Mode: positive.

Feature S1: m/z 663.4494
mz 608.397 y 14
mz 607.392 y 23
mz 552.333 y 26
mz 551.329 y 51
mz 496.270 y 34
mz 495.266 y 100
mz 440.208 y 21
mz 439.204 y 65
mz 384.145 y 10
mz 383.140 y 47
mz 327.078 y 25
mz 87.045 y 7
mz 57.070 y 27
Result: [M+H]+ of Tris(2,4-di-tert-butylphenyl)phosphate (C42H63O4P); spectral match. CC(C)(C)c1ccc(OP(=O)(Oc2ccc(C(C)(C)C)cc2C(C)(C)C)Oc2ccc(C(C)(C)C)cc2C(C)(C)C)c(C(C)(C)C)c1. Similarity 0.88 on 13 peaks. Elutes at 7.7 min.
Fragment ions: 327.078 C18H16O4P+; 383.140 C22H24O4P+; 439.204 C26H32O4P+; 495.266 C30H40O4P+; 551.329 C34H48O4P+; 607.392 C38H56O4P+ loss of C4H8; 608.397 C38H57O4P+•

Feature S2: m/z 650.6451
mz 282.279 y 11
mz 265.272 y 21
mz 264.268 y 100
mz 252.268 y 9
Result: Head-group and chain ions give ceramide: Cer 18:1;O2/24:0, C42H83NO3, [M+H]+. Elutes at 6.5 min.
Fragment ions: 252.268 C17H34N+; 264.268 C18H34N+; 282.279 C18H36NO+

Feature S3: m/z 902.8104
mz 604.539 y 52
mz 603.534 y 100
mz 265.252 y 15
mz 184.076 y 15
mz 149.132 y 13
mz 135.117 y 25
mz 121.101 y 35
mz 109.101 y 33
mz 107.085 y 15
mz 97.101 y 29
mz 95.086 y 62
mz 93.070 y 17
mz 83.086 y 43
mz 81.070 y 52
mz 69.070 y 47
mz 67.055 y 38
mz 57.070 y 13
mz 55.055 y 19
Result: Likely formula C57H104O6 ([M+NH4]+, ion C57H108NO6+). (p = 0.97). Elutes at 7.4 min.
Fragment ions: 55.055 C4H7+; 57.070 C4H9+; 67.055 C5H7+; 69.070 C5H9+; 81.070 C6H9+; 83.086 C6H11+; 93.070 C7H9+; 95.086 C7H11+; 97.101 C7H13+; 107.085 C8H11+; 109.101 C8H13+; 121.101 C9H13+; 135.117 C10H15+; 149.132 C11H17+; 184.076 C12H10NO+; 265.252 C18H33O+; 603.534 C39H71O4+

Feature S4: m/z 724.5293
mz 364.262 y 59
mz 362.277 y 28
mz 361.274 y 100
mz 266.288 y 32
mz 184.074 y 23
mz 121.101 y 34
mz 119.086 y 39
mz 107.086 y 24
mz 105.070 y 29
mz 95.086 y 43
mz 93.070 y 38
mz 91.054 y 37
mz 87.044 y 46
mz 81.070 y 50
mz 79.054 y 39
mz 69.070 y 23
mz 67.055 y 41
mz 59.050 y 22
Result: Ion formula C41H75NO7P+; adduct and structure open. (p = 1.00). Elutes at 6.2 min.
Fragment ions: 59.050 C3H7O+; 67.055 C5H7+; 69.070 C5H9+; 79.054 C6H7+; 81.070 C6H9+; 87.044 C4H7O2+; 91.054 C7H7+; 93.070 C7H9+; 95.086 C7H11+; 105.070 C8H9+; 107.086 C8H11+; 119.086 C9H11+; 121.101 C9H13+; 184.074 C5H15NO4P+; 361.274 C23H37O3+

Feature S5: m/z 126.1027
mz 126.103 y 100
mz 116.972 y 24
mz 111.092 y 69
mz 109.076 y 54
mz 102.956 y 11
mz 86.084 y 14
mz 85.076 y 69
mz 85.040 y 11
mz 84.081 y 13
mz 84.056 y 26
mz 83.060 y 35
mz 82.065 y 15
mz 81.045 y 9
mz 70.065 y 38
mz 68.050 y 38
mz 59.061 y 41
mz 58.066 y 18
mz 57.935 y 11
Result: Ion formula C6H12N3+; adduct and structure open. (p = 1.00). Elutes at 7.7 min.
Fragment ions: 58.066 C3H8N+ loss of C3H4N2; 59.061 C2H7N2+ loss of C4H5N; 68.050 C4H6N+ loss of C2H6N2; 70.065 C4H8N+ loss of C2H4N2; 81.045 C4H5N2+ loss of C2H7N; 82.065 C5H8N+ loss of CH4N2; 83.060 C4H7N2+ loss of C2H5N; 84.056 C3H6N3+ loss of C3H6; 84.081 C5H10N+ loss of CH2N2; 85.076 C4H9N2+ loss of C2H3N; 109.076 C6H9N2+ loss of NH3; 126.103 C6H12N3+ (precursor)

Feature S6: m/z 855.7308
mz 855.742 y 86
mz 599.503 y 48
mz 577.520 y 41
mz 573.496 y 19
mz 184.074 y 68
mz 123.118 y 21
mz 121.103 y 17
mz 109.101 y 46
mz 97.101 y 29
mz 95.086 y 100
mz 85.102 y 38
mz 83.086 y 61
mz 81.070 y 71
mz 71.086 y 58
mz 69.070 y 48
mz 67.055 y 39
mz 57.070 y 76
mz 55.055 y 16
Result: Level 3: SM 45:2;O2 | C50H99N2O6P | [M+H]+. Only the total of carbons and double bonds is known. Elutes at 7.4 min.
Fragment ions: 55.055 C4H7+; 57.070 C4H9+; 67.055 C5H7+; 69.070 C5H9+; 71.086 C5H11+; 81.070 C6H9+; 83.086 C6H11+; 85.102 C6H13+; 95.086 C7H11+; 97.101 C7H13+; 109.101 C8H13+; 184.074 C5H15NO4P+; 855.742 C50H100N2O6P+ (precursor)

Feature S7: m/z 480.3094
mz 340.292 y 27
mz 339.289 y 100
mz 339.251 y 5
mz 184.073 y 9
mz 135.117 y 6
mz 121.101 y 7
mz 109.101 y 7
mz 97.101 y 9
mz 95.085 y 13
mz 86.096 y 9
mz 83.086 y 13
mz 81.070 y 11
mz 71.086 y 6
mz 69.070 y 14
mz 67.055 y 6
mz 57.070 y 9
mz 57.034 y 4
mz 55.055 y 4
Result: Ion formula C23H47NO7P+; adduct and structure open. (p = 1.00). Elutes at 7.8 min.
Fragment ions: 55.055 C4H7+; 57.034 C3H5O+; 57.070 C4H9+; 67.055 C5H7+; 69.070 C5H9+; 71.086 C5H11+; 81.070 C6H9+; 83.086 C6H11+; 86.096 C5H12N+; 95.085 C7H11+; 97.101 C7H13+; 109.101 C8H13+; 121.101 C9H13+; 135.117 C10H15+; 184.073 C5H15NO4P+; 339.251 C20H35O4+; 339.289 C21H39O3+

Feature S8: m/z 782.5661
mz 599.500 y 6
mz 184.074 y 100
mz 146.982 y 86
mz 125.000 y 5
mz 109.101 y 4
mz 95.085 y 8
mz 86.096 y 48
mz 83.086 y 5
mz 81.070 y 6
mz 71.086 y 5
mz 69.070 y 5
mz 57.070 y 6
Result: Ion formula C42H82NNaO8P+; adduct and structure open. (p = 0.95). Elutes at 6.0 min.
Fragment ions: 57.070 C4H9+; 69.070 C5H9+; 71.086 C5H11+; 81.070 C6H9+; 83.086 C6H11+; 86.096 C5H12N+; 95.085 C7H11+; 109.101 C8H13+; 146.982 C2H5NaO4P+

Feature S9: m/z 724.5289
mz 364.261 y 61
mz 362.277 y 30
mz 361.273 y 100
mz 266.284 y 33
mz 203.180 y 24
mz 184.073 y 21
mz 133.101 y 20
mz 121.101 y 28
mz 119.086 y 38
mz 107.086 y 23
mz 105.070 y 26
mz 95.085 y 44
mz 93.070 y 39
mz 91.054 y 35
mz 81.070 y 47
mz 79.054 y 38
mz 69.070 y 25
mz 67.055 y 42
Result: Ion formula C41H75NO7P+; adduct and structure open. Likely class: Glycerophospholipids. (p = 1.00). Elutes at 7.8 min.
Fragment ions: 67.055 C5H7+; 69.070 C5H9+; 79.054 C6H7+; 81.070 C6H9+; 91.054 C7H7+; 93.070 C7H9+; 95.085 C7H11+; 105.070 C8H9+; 107.086 C8H11+; 119.086 C9H11+; 121.101 C9H13+; 133.101 C10H13+; 184.073 C5H15NO4P+; 203.180 C15H23+; 266.284 C18H36N+; 361.273 C23H37O3+; 364.261 C18H39NO4P+

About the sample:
Species: Mus musculus
Mass spectrometer: Q-Exactive
Preparation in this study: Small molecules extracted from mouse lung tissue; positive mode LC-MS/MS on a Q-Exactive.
Latitude and longitude as deposited: 32.84 N, 117.26 W
Medium: high-fat diet
Method: positive mode LC-MS/MS, Q-Exactive
Time: 8 weeks
Material: lung tissue
Genotype: LDLR knockout
Treatment: air control
Setting: On counter
Title: Mouse Lung Tissue Extract
Accession: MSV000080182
